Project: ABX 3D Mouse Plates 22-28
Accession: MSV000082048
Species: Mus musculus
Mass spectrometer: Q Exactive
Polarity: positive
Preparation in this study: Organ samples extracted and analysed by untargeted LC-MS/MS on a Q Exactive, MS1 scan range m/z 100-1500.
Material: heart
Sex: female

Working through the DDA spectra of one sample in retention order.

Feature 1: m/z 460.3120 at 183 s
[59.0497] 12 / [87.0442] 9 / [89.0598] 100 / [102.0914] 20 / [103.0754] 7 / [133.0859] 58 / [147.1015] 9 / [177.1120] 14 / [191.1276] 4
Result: The ion is C20H46NO10+. Class: Organooxygen compounds. Confidence 1.00.
Annotated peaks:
  59.0497 C3H7O+
  87.0442 C4H7O2+
  89.0598 C4H9O2+
  103.0754 C5H11O2+
  133.0859 C6H13O3+
  147.1015 C7H15O3+
  177.1120 C8H17O4+
  191.1276 C9H19O4+

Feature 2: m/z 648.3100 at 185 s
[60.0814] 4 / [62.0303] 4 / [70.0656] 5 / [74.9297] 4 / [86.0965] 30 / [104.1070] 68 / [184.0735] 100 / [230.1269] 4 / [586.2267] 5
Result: The ion is C28H52NNaO12P+. Another ion of the same compound would help confirm this. Confidence 0.91.
Annotated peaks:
  60.0814 C3H10N+
  70.0656 C4H8N+
  86.0965 C5H12N+
  104.1070 C5H14NO+

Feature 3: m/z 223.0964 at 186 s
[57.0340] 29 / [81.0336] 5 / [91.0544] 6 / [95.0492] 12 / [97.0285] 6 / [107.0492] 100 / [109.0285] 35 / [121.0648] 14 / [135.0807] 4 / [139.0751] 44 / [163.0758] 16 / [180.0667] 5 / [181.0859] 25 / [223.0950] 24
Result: The ion is C12H15O4+. Confidence 1.00.
Annotated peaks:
  57.0340 C3H5O+
  81.0336 C5H5O+
  91.0544 C7H7+
  95.0492 C6H7O+
  97.0285 C5H5O2+
  107.0492 C7H7O+
  109.0285 C6H5O2+
  121.0648 C8H9O+
  135.0807 C9H11O+ loss of C3H4O3
  139.0751 C8H11O2+ loss of C4H4O2
  163.0758 C10H11O2+ loss of C2H4O2
  181.0859 C10H13O3+ loss of C2H2O
  223.0950 C12H15O4+ (precursor)
